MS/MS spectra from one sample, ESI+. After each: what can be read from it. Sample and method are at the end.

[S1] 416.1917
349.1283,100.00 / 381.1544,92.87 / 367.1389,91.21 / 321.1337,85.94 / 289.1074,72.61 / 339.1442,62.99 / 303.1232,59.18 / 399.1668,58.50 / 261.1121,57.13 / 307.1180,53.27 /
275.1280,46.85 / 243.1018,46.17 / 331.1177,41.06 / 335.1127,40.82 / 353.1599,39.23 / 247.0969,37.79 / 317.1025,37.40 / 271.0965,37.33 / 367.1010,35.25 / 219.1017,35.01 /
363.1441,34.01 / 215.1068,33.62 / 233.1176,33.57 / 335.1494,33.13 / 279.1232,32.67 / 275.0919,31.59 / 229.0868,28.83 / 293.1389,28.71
Composition C19H30NO9+; not identified further. Observed at 5.5 min.
Peaks:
215.1068 C14H15O2+
219.1017 C13H15O3+
233.1176 C14H17O3+
271.0965 C16H15O4+
275.1280 C16H19O4+
279.1232 C15H19O5+
289.1074 C16H17O5+
293.1389 C16H21O5+
303.1232 C17H19O5+
307.1180 C16H19O6+
317.1025 C17H17O6+
321.1337 C17H21O6+
331.1177 C18H19O6+
335.1127 C17H19O7+
335.1494 C18H23O6+
339.1442 C17H23O7+
349.1283 C18H21O7+
353.1599 C18H25O7+
363.1441 C19H23O7+
367.1389 C18H23O8+
381.1544 C19H25O8+
399.1668 C19H27O9+

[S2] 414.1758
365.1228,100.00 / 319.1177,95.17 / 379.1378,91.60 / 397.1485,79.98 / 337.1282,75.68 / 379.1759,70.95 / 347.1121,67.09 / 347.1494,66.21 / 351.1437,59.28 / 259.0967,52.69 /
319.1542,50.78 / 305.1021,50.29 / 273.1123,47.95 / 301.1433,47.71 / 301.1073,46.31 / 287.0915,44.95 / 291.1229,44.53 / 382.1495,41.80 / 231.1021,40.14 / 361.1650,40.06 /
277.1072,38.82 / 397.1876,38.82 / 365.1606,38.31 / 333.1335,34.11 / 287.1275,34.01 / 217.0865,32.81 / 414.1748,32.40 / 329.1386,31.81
Composition C19H28NO9+; not identified further. Observed at 5.5 min.
Peaks:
217.0865 C13H13O3+
231.1021 C14H15O3+
273.1123 C16H17O4+
277.1072 C15H17O5+
287.0915 C16H15O5+
287.1275 C17H19O4+
291.1229 C16H19O5+
301.1073 C17H17O5+
301.1433 C18H21O4+
305.1021 C16H17O6+
319.1177 C17H19O6+
319.1542 C18H23O5+
333.1335 C18H21O6+
337.1282 C17H21O7+
347.1121 C18H19O7+
351.1437 C18H23O7+
365.1228 C18H21O8+
379.1378 C19H23O8+
382.1495 C18H24NO8+
397.1485 C19H25O9+
414.1748 C19H28NO9+ precursor

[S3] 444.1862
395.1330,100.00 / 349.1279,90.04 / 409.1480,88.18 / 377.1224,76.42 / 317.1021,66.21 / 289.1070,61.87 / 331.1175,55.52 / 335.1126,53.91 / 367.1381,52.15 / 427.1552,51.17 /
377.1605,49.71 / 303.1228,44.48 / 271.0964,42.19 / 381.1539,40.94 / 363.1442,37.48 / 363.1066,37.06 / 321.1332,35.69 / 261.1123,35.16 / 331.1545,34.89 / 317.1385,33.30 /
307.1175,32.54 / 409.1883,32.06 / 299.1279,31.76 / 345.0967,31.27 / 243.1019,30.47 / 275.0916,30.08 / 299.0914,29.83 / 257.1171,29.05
Likely formula C20H26O10 ([M+NH4]+, ion C20H30NO10+). Observed at 5.5 min.
Peaks:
243.1019 C15H15O3+
261.1123 C15H17O4+
299.0914 C17H15O5+
299.1279 C18H19O4+
303.1228 C17H19O5+
307.1175 C16H19O6+
317.1021 C17H17O6+
317.1385 C18H21O5+
321.1332 C17H21O6+
331.1175 C18H19O6+
331.1545 C19H23O5+
335.1126 C17H19O7+
345.0967 C18H17O7+
349.1279 C18H21O7+
363.1066 C18H19O8+
363.1442 C19H23O7+
367.1381 C18H23O8+
377.1224 C19H21O8+
381.1539 C19H25O8+
395.1330 C19H23O9+
409.1480 C20H25O9+

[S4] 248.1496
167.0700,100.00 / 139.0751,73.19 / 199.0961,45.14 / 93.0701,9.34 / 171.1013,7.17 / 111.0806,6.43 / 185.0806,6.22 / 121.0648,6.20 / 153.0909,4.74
Likely formula C11H18O5 ([M+NH4]+, ion C11H22NO5+). Likely class: Keto acids and derivatives. Observed at 5.6 min.
Peaks:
93.0701 C7H9+
111.0806 C7H11O+
121.0648 C8H9O+
139.0751 C8H11O2+
153.0909 C9H13O2+
167.0700 C9H11O3+
171.1013 C9H15O3+
185.0806 C9H13O4+
199.0961 C10H15O4+

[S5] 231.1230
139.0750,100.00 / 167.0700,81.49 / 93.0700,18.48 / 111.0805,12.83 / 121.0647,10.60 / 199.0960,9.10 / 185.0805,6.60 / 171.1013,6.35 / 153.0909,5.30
Likely formula C11H18O5 ([M+H]+, ion C11H19O5+). Observed at 5.6 min.
Peaks:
93.0700 C7H9+
111.0805 C7H11O+
121.0647 C8H9O+
139.0750 C8H11O2+
153.0909 C9H13O2+
167.0700 C9H11O3+
171.1013 C9H15O3+
185.0805 C9H13O4+
199.0960 C10H15O4+
Ranked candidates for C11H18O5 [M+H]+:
0.18 dimethyl 4-oxononanedioate, COC(=O)CCCCC(=O)CCC(=O)OC
0.82 other

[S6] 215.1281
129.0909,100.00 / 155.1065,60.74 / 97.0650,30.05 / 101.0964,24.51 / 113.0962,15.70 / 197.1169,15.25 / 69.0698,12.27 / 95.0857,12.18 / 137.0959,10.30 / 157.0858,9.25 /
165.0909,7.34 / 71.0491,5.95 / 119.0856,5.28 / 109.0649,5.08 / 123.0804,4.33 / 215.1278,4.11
Composition C11H19O4+; not identified further. Observed at 5.6 min.
Peaks:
69.0698 C5H9+
71.0491 C4H7O+
95.0857 C7H11+
97.0650 C6H9O+
101.0964 C6H13O+
109.0649 C7H9O+
113.0962 C7H13O+
119.0856 C9H11+
129.0909 C7H13O2+
137.0959 C9H13O+
155.1065 C9H15O2+
157.0858 C8H13O3+
165.0909 C10H13O2+
197.1169 C11H17O3+
215.1278 C11H19O4+ precursor

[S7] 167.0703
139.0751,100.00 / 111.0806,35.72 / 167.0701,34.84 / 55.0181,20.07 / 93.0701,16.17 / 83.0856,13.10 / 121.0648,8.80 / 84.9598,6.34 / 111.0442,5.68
Composition C9H11O3+; not identified further. Co-elutes with S4, which gives this ion as a fragment: possibly formed in the source. Observed at 5.6 min.
Peaks:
55.0181 C3H3O+
83.0856 C6H11+
93.0701 C7H9+
111.0442 C6H7O2+
111.0806 C7H11O+
121.0648 C8H9O+
139.0751 C8H11O2+
167.0701 C9H11O3+ precursor

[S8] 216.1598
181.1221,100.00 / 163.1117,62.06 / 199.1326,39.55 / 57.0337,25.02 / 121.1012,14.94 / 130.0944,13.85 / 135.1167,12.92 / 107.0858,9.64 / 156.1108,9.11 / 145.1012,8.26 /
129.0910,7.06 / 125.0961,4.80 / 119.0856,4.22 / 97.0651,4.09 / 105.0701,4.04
Likely formula C11H18O3 ([M+NH4]+, ion C11H22NO3+). Observed at 5.6 min.
Peaks:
57.0337 C3H5O+
97.0651 C6H9O+
105.0701 C8H9+
107.0858 C8H11+
119.0856 C9H11+
121.1012 C9H13+
125.0961 C8H13O+
129.0910 C7H13O2+
135.1167 C10H15+
145.1012 C11H13+
163.1117 C11H15O+
181.1221 C11H17O2+
199.1326 C11H19O3+
Ranked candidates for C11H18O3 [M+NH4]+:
0.13 CCC(=O)CCCCC1CCC(=O)O1 (in silico)
0.06 5-(6-oxoheptyl)oxolan-2-one, CC(=O)CCCCCC1CCC(=O)O1
0.81 other

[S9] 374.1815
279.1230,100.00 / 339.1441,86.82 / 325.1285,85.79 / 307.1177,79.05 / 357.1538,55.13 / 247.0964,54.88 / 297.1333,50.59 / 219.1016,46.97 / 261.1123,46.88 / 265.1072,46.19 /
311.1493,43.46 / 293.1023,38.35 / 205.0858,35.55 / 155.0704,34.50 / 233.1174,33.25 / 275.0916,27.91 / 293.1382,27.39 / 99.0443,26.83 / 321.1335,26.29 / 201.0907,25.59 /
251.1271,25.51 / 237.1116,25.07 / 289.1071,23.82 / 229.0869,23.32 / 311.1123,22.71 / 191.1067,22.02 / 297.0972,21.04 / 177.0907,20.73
Likely formula C17H24O8 ([M+NH4]+, ion C17H28NO8+). Observed at 5.6 min.
Peaks:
99.0443 C5H7O2+
155.0704 C8H11O3+
177.0907 C11H13O2+
191.1067 C12H15O2+
201.0907 C13H13O2+
205.0858 C12H13O3+
229.0869 C14H13O3+
233.1174 C14H17O3+
237.1116 C13H17O4+
247.0964 C14H15O4+
251.1271 C14H19O4+
261.1123 C15H17O4+
265.1072 C14H17O5+
275.0916 C15H15O5+
279.1230 C15H19O5+
289.1071 C16H17O5+
293.1023 C15H17O6+
293.1382 C16H21O5+
297.0972 C14H17O7+
297.1333 C15H21O6+
307.1177 C16H19O6+
311.1123 C15H19O7+
311.1493 C16H23O6+
321.1335 C17H21O6+
325.1285 C16H21O7+
339.1441 C17H23O7+
357.1538 C17H25O8+

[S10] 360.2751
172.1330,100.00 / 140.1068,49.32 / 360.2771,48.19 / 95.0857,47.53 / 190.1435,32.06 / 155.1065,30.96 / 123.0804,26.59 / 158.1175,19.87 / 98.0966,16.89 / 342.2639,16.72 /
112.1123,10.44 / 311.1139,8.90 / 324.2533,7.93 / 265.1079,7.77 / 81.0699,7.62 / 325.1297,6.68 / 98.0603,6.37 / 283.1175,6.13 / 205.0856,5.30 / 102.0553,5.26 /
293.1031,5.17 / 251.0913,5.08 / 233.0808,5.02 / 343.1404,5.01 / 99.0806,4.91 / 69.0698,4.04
Likely formula C19H37NO5 ([M+H]+, ion C19H38NO5+). Observed at 5.6 min.
Peaks:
69.0698 C5H9+
81.0699 C6H9+
95.0857 C7H11+
98.0603 C5H8NO+
98.0966 C6H12N+
99.0806 C6H11O+
102.0553 C4H8NO2+
112.1123 C7H14N+
140.1068 C8H14NO+
155.1065 C9H15O2+
158.1175 C8H16NO2+
172.1330 C9H18NO2+
190.1435 C9H20NO3+
324.2533 C19H34NO3+
342.2639 C19H36NO4+
360.2771 C19H38NO5+ precursor

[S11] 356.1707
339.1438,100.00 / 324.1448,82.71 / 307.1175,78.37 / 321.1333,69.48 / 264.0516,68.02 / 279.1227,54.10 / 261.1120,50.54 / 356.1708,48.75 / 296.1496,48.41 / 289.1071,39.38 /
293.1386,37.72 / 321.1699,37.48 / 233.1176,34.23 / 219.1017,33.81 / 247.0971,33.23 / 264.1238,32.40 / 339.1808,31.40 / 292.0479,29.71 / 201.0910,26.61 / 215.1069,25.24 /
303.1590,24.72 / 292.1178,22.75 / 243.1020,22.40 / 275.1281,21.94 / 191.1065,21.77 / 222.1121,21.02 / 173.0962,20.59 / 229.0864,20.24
Composition C17H26NO7+; not identified further. Observed at 5.7 min.
Peaks:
173.0962 C12H13O+
191.1065 C12H15O2+
215.1069 C14H15O2+
219.1017 C13H15O3+
222.1121 C12H16NO3+
229.0864 C14H13O3+
233.1176 C14H17O3+
243.1020 C15H15O3+
247.0971 C14H15O4+
261.1120 C15H17O4+
264.1238 C14H18NO4+
275.1281 C16H19O4+
279.1227 C15H19O5+
289.1071 C16H17O5+
292.1178 C15H18NO5+
293.1386 C16H21O5+
296.1496 C15H22NO5+
307.1175 C16H19O6+
321.1333 C17H21O6+
324.1448 C16H22NO6+
339.1438 C17H23O7+
356.1708 C17H26NO7+ precursor

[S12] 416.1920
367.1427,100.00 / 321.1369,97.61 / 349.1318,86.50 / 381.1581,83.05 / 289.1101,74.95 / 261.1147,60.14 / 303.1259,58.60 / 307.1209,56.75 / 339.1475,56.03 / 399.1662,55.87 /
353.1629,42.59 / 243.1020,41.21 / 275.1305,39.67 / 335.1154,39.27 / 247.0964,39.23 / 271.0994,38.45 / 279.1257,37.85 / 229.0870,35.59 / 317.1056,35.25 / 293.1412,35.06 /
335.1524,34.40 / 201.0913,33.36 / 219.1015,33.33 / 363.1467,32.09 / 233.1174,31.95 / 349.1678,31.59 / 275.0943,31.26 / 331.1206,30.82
Unknown. Observed at 5.7 min.

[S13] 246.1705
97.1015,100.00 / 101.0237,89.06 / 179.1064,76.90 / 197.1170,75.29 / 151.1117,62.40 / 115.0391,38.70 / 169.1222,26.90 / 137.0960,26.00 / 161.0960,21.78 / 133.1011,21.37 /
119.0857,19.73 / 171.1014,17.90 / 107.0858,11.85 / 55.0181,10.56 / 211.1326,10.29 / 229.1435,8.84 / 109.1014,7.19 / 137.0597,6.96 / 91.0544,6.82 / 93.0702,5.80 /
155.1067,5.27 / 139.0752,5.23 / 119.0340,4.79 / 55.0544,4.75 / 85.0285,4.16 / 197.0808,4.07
Composition C12H24NO4+; not identified further. Observed at 5.7 min.
Peaks:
55.0181 C3H3O+
55.0544 C4H7+
85.0285 C4H5O2+
91.0544 C7H7+
93.0702 C7H9+
97.1015 C7H13+
101.0237 C4H5O3+
107.0858 C8H11+
109.1014 C8H13+
115.0391 C5H7O3+
119.0340 C4H7O4+
119.0857 C9H11+
133.1011 C10H13+
137.0960 C9H13O+
151.1117 C10H15O+
155.1067 C9H15O2+
161.0960 C11H13O+
169.1222 C10H17O2+
171.1014 C9H15O3+
179.1064 C11H15O2+
197.1170 C11H17O3+
211.1326 C12H19O3+
229.1435 C12H21O4+

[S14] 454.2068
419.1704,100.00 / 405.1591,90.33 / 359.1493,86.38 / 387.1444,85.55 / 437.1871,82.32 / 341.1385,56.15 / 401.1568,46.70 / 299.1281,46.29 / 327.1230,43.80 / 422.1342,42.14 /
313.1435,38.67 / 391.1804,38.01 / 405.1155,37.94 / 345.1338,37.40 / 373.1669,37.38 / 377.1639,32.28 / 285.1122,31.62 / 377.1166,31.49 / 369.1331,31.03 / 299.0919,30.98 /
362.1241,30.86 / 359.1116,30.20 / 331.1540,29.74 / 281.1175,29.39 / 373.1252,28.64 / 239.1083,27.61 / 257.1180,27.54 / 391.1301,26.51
Not annotated. Observed at 5.7 min.

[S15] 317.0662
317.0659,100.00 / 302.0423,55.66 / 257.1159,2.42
Composition C16H13O7+; not identified further. Likely class: Flavonoids. Observed at 5.8 min.
Peaks:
302.0423 C15H10O7+•
317.0659 C16H13O7+ precursor

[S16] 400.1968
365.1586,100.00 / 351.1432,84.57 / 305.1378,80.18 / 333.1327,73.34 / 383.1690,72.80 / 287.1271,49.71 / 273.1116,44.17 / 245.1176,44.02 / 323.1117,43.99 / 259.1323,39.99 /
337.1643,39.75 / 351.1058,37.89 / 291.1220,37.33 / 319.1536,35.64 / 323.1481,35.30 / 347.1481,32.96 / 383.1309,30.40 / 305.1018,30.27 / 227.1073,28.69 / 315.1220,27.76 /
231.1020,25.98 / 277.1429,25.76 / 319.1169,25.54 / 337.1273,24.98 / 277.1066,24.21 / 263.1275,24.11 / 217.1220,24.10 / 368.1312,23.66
Likely formula C19H26O8 ([M+NH4]+, ion C19H30NO8+). Observed at 5.8 min.
Peaks:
217.1220 C14H17O2+
259.1323 C16H19O3+
263.1275 C15H19O4+
273.1116 C16H17O4+
277.1429 C16H21O4+
287.1271 C17H19O4+
291.1220 C16H19O5+
305.1018 C16H17O6+
305.1378 C17H21O5+
315.1220 C18H19O5+
319.1169 C17H19O6+
319.1536 C18H23O5+
323.1117 C16H19O7+
323.1481 C17H23O6+
333.1327 C18H21O6+
337.1273 C17H21O7+
337.1643 C18H25O6+
347.1481 C19H23O6+
351.1432 C18H23O7+
365.1586 C19H25O7+
383.1690 C19H27O8+

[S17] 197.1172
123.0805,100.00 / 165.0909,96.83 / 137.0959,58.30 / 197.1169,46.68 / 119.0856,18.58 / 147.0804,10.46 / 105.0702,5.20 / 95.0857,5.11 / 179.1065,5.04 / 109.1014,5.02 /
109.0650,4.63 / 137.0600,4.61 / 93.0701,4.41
Composition C11H17O3+; not identified further. Observed at 5.8 min.
Peaks:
93.0701 C7H9+
95.0857 C7H11+
105.0702 C8H9+
109.0650 C7H9O+
109.1014 C8H13+
119.0856 C9H11+
137.0600 C8H9O2+
137.0959 C9H13O+
147.0804 C10H11O+
165.0909 C10H13O2+
179.1065 C11H15O2+
197.1169 C11H17O3+ precursor

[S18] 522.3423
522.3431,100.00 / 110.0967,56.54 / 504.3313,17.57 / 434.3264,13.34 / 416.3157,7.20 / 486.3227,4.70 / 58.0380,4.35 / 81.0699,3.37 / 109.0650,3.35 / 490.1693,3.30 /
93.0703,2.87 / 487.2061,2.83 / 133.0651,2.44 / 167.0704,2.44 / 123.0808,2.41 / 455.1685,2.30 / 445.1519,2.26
Composition C29H48NO7+; not identified further. Observed at 5.8 min.
Peaks:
81.0699 C6H9+
93.0703 C7H9+
109.0650 C7H9O+
110.0967 C7H12N+
133.0651 C9H9O+
167.0704 C9H11O3+
416.3157 C26H42NO3+
434.3264 C26H44NO4+
486.3227 C29H44NO5+
504.3313 C29H46NO6+
522.3431 C29H48NO7+ precursor

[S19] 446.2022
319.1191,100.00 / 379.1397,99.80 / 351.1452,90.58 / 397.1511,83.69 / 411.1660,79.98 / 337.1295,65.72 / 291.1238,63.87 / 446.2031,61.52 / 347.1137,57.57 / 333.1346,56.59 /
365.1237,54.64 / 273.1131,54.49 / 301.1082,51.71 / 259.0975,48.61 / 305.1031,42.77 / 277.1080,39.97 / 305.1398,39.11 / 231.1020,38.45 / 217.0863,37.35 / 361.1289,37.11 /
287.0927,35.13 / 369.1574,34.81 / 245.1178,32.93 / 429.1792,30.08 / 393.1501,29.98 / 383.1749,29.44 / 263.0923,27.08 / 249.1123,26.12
Likely formula C20H28O10 ([M+NH4]+, ion C20H32NO10+). Observed at 5.8 min.
Peaks:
217.0863 C13H13O3+
231.1020 C14H15O3+
245.1178 C15H17O3+
249.1123 C14H17O4+
301.1082 C17H17O5+
305.1398 C17H21O5+
319.1191 C17H19O6+
333.1346 C18H21O6+
337.1295 C17H21O7+
347.1137 C18H19O7+
351.1452 C18H23O7+
361.1289 C19H21O7+
365.1237 C18H21O8+
379.1397 C19H23O8+
397.1511 C19H25O9+
411.1660 C20H27O9+
446.2031 C20H32NO10+ precursor

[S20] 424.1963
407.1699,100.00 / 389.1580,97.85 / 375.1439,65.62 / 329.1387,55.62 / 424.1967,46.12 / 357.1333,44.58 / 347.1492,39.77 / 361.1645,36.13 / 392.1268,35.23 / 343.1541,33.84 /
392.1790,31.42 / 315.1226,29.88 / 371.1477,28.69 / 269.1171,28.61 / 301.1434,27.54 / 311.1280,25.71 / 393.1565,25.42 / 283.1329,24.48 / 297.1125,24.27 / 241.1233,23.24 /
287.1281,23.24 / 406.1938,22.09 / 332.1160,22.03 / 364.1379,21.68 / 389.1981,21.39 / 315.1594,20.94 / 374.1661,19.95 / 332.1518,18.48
Composition C21H30NO8+; not identified further. Observed at 5.9 min.
Peaks:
241.1233 C16H17O2+
283.1329 C18H19O3+
287.1281 C17H19O4+
297.1125 C18H17O4+
301.1434 C18H21O4+
311.1280 C19H19O4+
315.1226 C18H19O5+
315.1594 C19H23O4+
329.1387 C19H21O5+
343.1541 C20H23O5+
347.1492 C19H23O6+
357.1333 C20H21O6+
361.1645 C20H25O6+
364.1379 C18H22NO7+
371.1477 C21H23O6+
375.1439 C20H23O7+
393.1565 C20H25O8+
407.1699 C21H27O8+
424.1967 C21H30NO8+ precursor

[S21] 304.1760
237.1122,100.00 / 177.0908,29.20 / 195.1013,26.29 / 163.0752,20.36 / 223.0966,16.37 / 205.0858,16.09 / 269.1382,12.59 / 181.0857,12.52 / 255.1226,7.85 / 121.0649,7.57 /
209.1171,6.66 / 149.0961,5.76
Likely formula C14H22O6 ([M+NH4]+, ion C14H26NO6+). Observed at 5.9 min.
Peaks:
121.0649 C8H9O+
149.0961 C10H13O+
163.0752 C10H11O2+
177.0908 C11H13O2+
195.1013 C11H15O3+
205.0858 C12H13O3+
209.1171 C12H17O3+
223.0966 C12H15O4+
237.1122 C13H17O4+
255.1226 C13H19O5+
269.1382 C14H21O5+

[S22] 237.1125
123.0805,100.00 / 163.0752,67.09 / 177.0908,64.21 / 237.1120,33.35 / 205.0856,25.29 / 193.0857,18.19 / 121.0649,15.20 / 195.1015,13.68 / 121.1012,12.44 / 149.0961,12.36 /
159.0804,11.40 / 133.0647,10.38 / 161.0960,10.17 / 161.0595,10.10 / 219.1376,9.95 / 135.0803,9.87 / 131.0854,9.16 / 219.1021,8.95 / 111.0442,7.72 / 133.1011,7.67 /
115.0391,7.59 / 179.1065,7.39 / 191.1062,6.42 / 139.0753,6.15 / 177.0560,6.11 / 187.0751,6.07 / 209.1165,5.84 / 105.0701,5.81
Composition C13H17O4+; not identified further. Observed at 6.0 min.
Peaks:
105.0701 C8H9+
111.0442 C6H7O2+
115.0391 C5H7O3+
121.0649 C8H9O+
121.1012 C9H13+
131.0854 C10H11+
133.0647 C9H9O+
133.1011 C10H13+
135.0803 C9H11O+
139.0753 C8H11O2+
149.0961 C10H13O+
159.0804 C11H11O+
161.0595 C10H9O2+
161.0960 C11H13O+
163.0752 C10H11O2+
177.0908 C11H13O2+
179.1065 C11H15O2+
187.0751 C12H11O2+
191.1062 C12H15O2+
193.0857 C11H13O3+
195.1015 C11H15O3+
205.0856 C12H13O3+
209.1165 C12H17O3+
219.1021 C13H15O3+
237.1120 C13H17O4+ precursor

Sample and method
Listed for the study as a whole: environmental samples, Synechococcus
Instrument: Q Exactive
Study design: An interlaboratory ring trial of non-targeted LC-MS/MS for dissolved organic matter. Seawater DOM extract was mixed with different proportions of Synechococcus algal extract and compared with an algae-only sample and a process blank with standards.
Sample: material: marine DOM extract with 45 ug/mL algae extract added; method: positive mode, Q Exactive, MS2 DDA
Title: DOM LCMS Interlab Ring Trial - Lab 2
Keywords: Interlab DOM LCMS ring trial
